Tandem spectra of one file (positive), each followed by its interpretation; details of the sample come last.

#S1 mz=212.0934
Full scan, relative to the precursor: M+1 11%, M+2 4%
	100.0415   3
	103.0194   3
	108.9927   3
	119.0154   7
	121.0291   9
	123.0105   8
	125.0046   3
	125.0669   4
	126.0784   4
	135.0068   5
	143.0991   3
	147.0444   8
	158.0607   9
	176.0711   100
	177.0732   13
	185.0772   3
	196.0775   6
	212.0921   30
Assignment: No annotation. RT 11.2 min. Energy setting: 14.5.

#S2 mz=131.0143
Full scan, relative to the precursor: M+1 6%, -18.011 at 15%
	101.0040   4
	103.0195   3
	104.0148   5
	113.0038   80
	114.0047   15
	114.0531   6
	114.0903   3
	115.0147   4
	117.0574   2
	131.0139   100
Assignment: Not annotated. RT 15.0 min. Energy setting: 8.

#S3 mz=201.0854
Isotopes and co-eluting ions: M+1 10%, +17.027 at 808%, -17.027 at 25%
	102.0527   10
	105.0442   9 C6H5N2+
	108.0425   34 C6H6NO+
	109.0438   19
	111.0909   10 C6H11N2+
	113.1045   9
	114.0520   10
	120.0399   15
	129.0316   9
	130.0472   55
	141.0982   6
	142.0470   6
	156.0639   7 C7H10NO3+
	166.0465   5
	183.1586   4
	184.0578   100 C8H10NO4+
	185.0911   5
	201.0844   49 C8H13N2O4+ precursor
Assignment: Ion formula C8H13N2O4+; adduct and structure open. Another ion of the same compound would help confirm this. RT 8.2 min. Energy setting: 14.

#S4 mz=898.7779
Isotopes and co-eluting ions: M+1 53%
	105.0688   17 C8H9+
	107.0851   23 C8H11+
	108.0857   9
	109.1002   100 C8H13+
	110.1045   9
	119.0838   27 C9H11+
	121.0991   21 C9H13+
	122.1036   13
	123.1153   21 C9H15+
	133.0997   15 C10H13+
	135.1152   13 C10H15+
	137.1302   11 C10H17+
	147.1150   27 C11H15+
	151.1458   9 C11H19+
	175.1460   15 C13H19+
	183.1135   12
	189.1599   10
	284.1747   15 C19H24O2+•
Assignment: Likely formula C57H100O6 ([M+NH4]+, ion C57H104NO6+). RT 17.5 min. Energy setting: 69.

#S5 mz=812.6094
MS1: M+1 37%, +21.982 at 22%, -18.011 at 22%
	104.1053   3
	124.9981   17 C2H6O4P+
	184.0714   100 C5H15NO4P+
	185.0749   3
Assignment: Lipid PC 38:3 (C46H86NO8P, [M+H]+); chains and positions are not fixed. RT 1.3 min. Energy setting: 63.

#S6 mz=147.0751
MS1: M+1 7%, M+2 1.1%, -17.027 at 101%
	101.0708   2
	102.0543   6 C4H8NO2+
	104.9978   3
	105.9528   3
	113.0029   3
	121.0262   6
	130.0474   100 C5H8NO3+
	133.0380   2
	147.0755   15 C5H11N2O3+ precursor
Assignment: Ion formula C5H11N2O3+; adduct and structure open. Possibly formed in the source. RT 8.2 min. Energy setting: 9.3.

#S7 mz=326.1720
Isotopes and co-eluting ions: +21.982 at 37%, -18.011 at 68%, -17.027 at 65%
	100.0746   47 C5H10NO+
	114.0539   20 C5H8NO2+
	114.0905   22 C6H12NO+
	115.0857   21 C5H11N2O+
	116.0677   30
	126.1015   39 C6H12N3+
	135.0095   51 C4H7O3S+
	141.0991   22
	155.0790   19 C7H11N2O2+
	202.0873   67 C9H16NO2S+
	238.1076   100 C9H20NO4S+
	239.1093   27
	283.1284   18 C10H23N2O5S+
	307.1238   19
	308.1611   54 C12H26N3O4S+
	308.2237   17
	309.1439   77 C12H25N2O5S+
	326.1714   24 C12H28N3O5S+ precursor
Assignment: Formula only (level 4): C12H27N3O5S, [M+H]+. RT 8.5 min. Energy setting: 24.

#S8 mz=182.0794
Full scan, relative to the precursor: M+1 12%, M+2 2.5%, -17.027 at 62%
	113.1050   3
	119.0475   28 C8H7O+
	120.0499   4
	123.0427   53 C7H7O2+
	124.0440   2
	136.0741   100 C8H10NO+
	137.0773   10
	147.0426   16 C9H7O2+
	165.0525   42 C9H9O3+
	166.0571   3
	182.0819   4
Assignment: Level 2: Tyrosine | C9H11NO3 | [M+H]+ | NC(Cc1ccc(O)cc1)C(=O)O. RT 6.6 min. Energy setting: 12.1.

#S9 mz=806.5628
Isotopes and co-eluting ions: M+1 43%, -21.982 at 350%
	107.0814   5
	110.0935   5 C5H13NNa+
	114.0977   5
	124.9973   18
	125.0397   3
	125.0685   4
	137.0935   4
	141.0650   4
	143.0828   5
	146.9802   31 C2H5NaO4P+
	153.1216   4
	184.0714   100
	185.0741   10
	228.1555   4
	284.0841   5 C7H20NNaO7P+
	357.0081   4
	522.5963   3
	524.5965   3
Assignment: Ion formula C44H82NNaO8P+; adduct and structure open. Another ion of the same compound would help confirm this. RT 1.9 min. Energy setting: 62.

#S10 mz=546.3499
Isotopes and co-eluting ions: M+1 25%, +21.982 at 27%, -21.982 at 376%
	104.1058   83 C5H14NO+
	105.1093   3
	124.9983   25
	146.9819   3
	166.0612   7
	184.0715   100
	185.0739   4
Assignment: Ion formula C26H54NNaO7P+; adduct and structure open. Likely class: Glycerophospholipids. Another ion of the same compound would help confirm this. RT 2.5 min. Energy setting: 41.

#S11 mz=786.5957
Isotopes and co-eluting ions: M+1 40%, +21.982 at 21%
	104.1053   2
	124.9984   17 C2H6O4P+
	184.0715   100 C5H15NO4P+
	185.0738   8
Assignment: Ion formula C44H85NO8P+; adduct and structure open. Likely class: Glycerophospholipids. RT 1.4 min. Energy setting: 60.

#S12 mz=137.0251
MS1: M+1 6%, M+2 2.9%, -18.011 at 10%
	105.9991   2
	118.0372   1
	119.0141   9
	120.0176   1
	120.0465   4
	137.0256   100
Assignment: Unknown. RT 14.2 min. Energy setting: 8.5.

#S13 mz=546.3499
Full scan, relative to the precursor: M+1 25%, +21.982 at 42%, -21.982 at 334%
	104.1057   85 C5H14NO+
	105.1090   3
	124.9986   26
	166.0606   6
	184.0715   100
	185.0738   3
Assignment: Ion formula C26H54NNaO7P+; adduct and structure open. Likely class: Glycerophospholipids. Another ion of the same compound would help confirm this. RT 4.5 min. Energy setting: 41.

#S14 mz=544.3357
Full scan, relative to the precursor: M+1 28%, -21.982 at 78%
	104.1050   49 C5H14NO+
	124.9988   15 C2H6O4P+
	166.0606   4
	184.0712   100 C5H15NO4P+
	185.0733   4
Assignment: Lipid: LPC 20:4 (C28H50NO7P, [M+H]+). RT 4.3 min. Energy setting: 41.

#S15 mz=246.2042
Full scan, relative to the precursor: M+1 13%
	100.0754   3 C5H10NO+
	102.0902   72 C5H12NO+
	103.0727   5
	103.0932   4
	106.0847   58 C4H12NO2+
	123.1155   3 C9H15+
	126.0540   4
	129.0890   8 C7H13O2+
	131.0140   5
	141.0657   8
	141.1240   3
	146.1160   54 C7H16NO2+
	147.1257   3
	168.0251   4
	169.0966   2
	183.1013   2
	190.1433   4
	246.2047   100 C13H28NO3+ precursor
Assignment: Likely formula C13H27NO3 ([M+H]+, ion C13H28NO3+). RT 1.4 min. Energy setting: 17.
Structure candidates for C13H27NO3 [M+H]+, most likely first: CC1(C)CC(O)CC(C)(C)N1CCOCCO (in silico) (0.18) | CC1(C)CC(OCCO)CC(C)(C)N1CCO (0.05) | CC(C)(O)CON1C(C)(C)CC(O)CC1(C)C (0.03) | none of these (0.74)

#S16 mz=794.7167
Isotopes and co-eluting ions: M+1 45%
	107.0486   16 C7H7O+
	109.1001   100 C8H13+
	110.1034   17
	111.1157   29 C8H15+
	113.0934   24
	121.0996   100 C9H13+
	123.1156   47 C9H15+
	130.1575   26
	135.1148   38 C10H15+
	137.1286   32
	149.1286   16
	155.1418   17 C10H19O+
	183.1727   16 C12H23O+
	191.1760   21
	201.1414   16
	283.2654   21
	311.2574   27 C22H33N+•
	319.1149   16
Assignment: Ion formula C49H96NO6+; adduct and structure open. Likely class: Glycerolipids. RT 17.5 min. Energy setting: 61.

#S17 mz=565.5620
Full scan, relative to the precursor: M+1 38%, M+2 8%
	104.1043   2
	113.1046   3
	114.0901   28 C6H12NO+
	120.9924   2
	125.0907   4
	128.1059   3
	155.0797   6
	209.1622   14 C12H21N2O+
	210.1462   3
	228.1591   5
	235.0618   5
	281.2913   12 C18H37N2+
	282.2767   89 C18H36NO+
	283.2789   5
	310.3070   100 C20H40NO+
	311.3063   8
	322.2475   9
	339.2766   3
Assignment: Likely formula C36H72N2O2 ([M+H]+, ion C36H73N2O2+). RT 1.9 min. Energy setting: 43.
Structure candidates for C36H72N2O2 [M+H]+, most likely first: N-[2-(hexadecanoylamino)ethyl]octadecanamide, CCCCCCCCCCCCCCCCCC(=O)NCCNC(=O)CCCCCCCCCCCCCCC (0.15) | none of these (0.85)

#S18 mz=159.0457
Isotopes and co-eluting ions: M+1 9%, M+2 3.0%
	101.0031   5
	103.0198   39 C4H7OS+
	104.9978   4
	113.0022   6
	115.0172   4
	116.9984   28 C4H5O2S+
	118.0000   6
	119.0155   3 C4H7O2S+
	127.0180   4
	128.0208   4
	129.0359   9 C6H9OS+
	130.0386   6
	131.0147   30 C5H7O2S+
	131.0494   7
	141.0361   9 C7H9OS+
	142.1075   4
	143.0741   3
	159.0449   100 C7H11O2S+ precursor
Assignment: Ion formula C7H11O2S+; adduct and structure open. Possibly formed in the source. RT 9.8 min. Energy setting: 10.

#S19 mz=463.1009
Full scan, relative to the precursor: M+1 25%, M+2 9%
	100.0758   19
	102.0894   18 C5H12NO+
	103.0380   25
	113.1056   49
	115.0854   28 C5H11N2O+
	125.1061   23 C7H13N2+
	127.0852   35 C6H11N2O+
	129.0999   21
	141.0988   20
	142.1181   20
	143.0795   43 C6H11N2O2+
	155.0803   19
	156.1456   28
	157.0949   23
	198.1211   29
	243.0424   20
	266.1014   35
	463.0995   100 C17H17FN8O5P+ precursor
Assignment: Ion C17H17FN8O5P+; neutral C17H16FN8O5P, RDBE 14; structure open. RT 5.5 min. Energy setting: 35.

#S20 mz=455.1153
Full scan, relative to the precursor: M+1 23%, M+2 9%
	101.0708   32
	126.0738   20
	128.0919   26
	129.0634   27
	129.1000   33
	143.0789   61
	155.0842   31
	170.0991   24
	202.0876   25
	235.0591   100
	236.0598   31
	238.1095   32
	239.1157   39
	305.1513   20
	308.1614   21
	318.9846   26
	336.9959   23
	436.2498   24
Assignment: No confident match or formula. RT 9.7 min. Energy setting: 34.

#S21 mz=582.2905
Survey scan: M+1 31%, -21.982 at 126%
	104.1052   100 C5H14NO+
	111.0788   3
	113.1067   8
	115.0854   7
	124.9959   4
	157.0989   6 C12H13+
	170.1242   4
	182.1280   4
	184.0710   40
	185.0773   4
	198.1200   4
	228.1836   3
	238.1065   8
	243.0957   3
	280.1162   5
	281.1541   6
	368.2221   5
	544.3289   4
Assignment: Ion formula C28H50KNO7P+; adduct and structure open. Another ion of the same compound would help confirm this. RT 4.6 min. Energy setting: 44.

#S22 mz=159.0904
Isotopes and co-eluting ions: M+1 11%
	102.0908   2
	103.0528   3 C8H7+
	115.0522   10 C9H7+
	115.0854   1
	116.0490   2 C8H6N+
	117.0560   10 C8H7N+•
	130.0633   11 C9H8N+
	131.0585   1
	132.0794   37 C9H10N+
	133.0823   3
	140.1441   1
	142.0641   14 C10H8N+
	142.0927   1
	142.1425   1
	143.1283   1
	159.0900   100 C10H11N2+ precursor
Assignment: Ion formula C10H11N2+; adduct and structure open. Likely class: Indoles and derivatives. Possibly formed in the source. RT 6.1 min. Energy setting: 10.

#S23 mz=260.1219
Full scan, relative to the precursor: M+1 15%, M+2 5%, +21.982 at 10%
	101.0674   8
	113.0676   14
	123.0773   17 C6H9N3+•
	124.0389   9
	126.0532   11 C6H8NO2+
	126.0795   6
	130.0481   100 C5H8NO3+
	141.0320   7
	147.0742   88 C5H11N2O3+
	151.0834   7
	152.0676   8
	156.0631   11 C7H10NO3+
	162.9853   11
	172.0586   30 C7H10NO4+
	184.0608   13
	197.0871   12
	202.0830   9
	243.0928   7
Assignment: Likely formula C10H17N3O5 ([M+H]+, ion C10H18N3O5+). RT 12.6 min. Energy setting: 18.
Structure candidates for C10H17N3O5 [M+H]+, most likely first: CC(=O)NC(C)C(=O)NC(CCC(N)=O)C(=O)O (0.07) | 2-(3-acetamidopropanoylamino)-5-amino-5-oxopentanoic acid, CC(=O)NCCC(=O)NC(CCC(N)=O)C(=O)O (in silico) (0.06) | Hydroxyprolyl-Glutamine, NC(=O)CCC(NC(=O)C1CC(O)CN1)C(=O)O (0.05) | none of these (0.82)

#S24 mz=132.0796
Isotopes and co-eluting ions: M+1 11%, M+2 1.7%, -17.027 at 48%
	109.0801   3
	115.0520   3 C9H7+
	116.0556   5
	117.0559   49 C8H7N+•
	132.0793   100 C9H10N+ precursor
Assignment: Ion formula C9H10N+; adduct and structure open. Possibly formed in the source. RT 6.2 min. Energy setting: 8.1.

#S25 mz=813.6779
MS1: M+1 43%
	104.1053   2
	124.9982   18 C2H6O4P+
	184.0711   100 C5H15NO4P+
	185.0757   4
Assignment: Lipid SM 42:2;O2 (C47H93N2O6P, [M+H]+); chains and positions are not fixed. RT 1.6 min. Energy setting: 63.

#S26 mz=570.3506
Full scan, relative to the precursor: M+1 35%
	104.1054   100 C5H14NO+
	105.1098   3
	113.1070   3
	124.9985   29 C2H6O4P+
	143.0810   3
	166.0606   12 C5H13NO3P+
	184.0714   98 C5H15NO4P+
	185.0741   5
Assignment: Fragments are those of a lysophosphatidylcholine. Mass fits LPC 22:5, C30H52NO7P, as [M+H]+. The chain is known only by its carbons and double bonds. RT 4.6 min. Energy setting: 43.

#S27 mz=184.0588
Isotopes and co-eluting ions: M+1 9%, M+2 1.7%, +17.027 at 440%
	102.0584   20
	110.0589   55 C6H8NO+
	114.0233   10
	114.0531   17 C5H8NO2+
	114.1011   28
	124.0718   11
	124.9976   11
	125.0513   7
	128.0683   46 C6H10NO2+
	130.0502   9
	138.0528   16 C7H8NO2+
	138.0985   3
	139.1073   7
	142.0971   25
	156.0636   12 C7H10NO3+
	158.1264   2
	167.0515   3
	184.0574   100 C8H10NO4+ precursor
Assignment: Ion formula C8H10NO4+; adduct and structure open. Possibly formed in the source. RT 8.3 min. Energy setting: 12.

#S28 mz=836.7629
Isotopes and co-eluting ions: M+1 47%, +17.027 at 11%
	108.0401   6
	109.0652   11
	109.1002   43 C8H13+
	111.1154   9 C8H15+
	112.0827   16
	121.0991   100 C9H13+
	123.1107   11
	125.0944   13 C8H13O+
	135.1156   48 C10H15+
	137.0935   6
	137.1309   16 C10H17+
	141.1269   13
	148.1172   7
	149.1148   21 C7H17O3+
	149.1293   22
	161.1272   6
	313.2734   11 C22H35N+•
	354.3739   7
Assignment: Likely formula C52H98O6 ([M+NH4]+, ion C52H102NO6+). RT 17.6 min. Energy setting: 64.

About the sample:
Organism: Homo sapiens
MS platform: Agilent 6550 QTOF
Run details: method: HILIC positive mode; material: follicular fluid; sample source: Follicular fluid; fertility status: Control
Dataset: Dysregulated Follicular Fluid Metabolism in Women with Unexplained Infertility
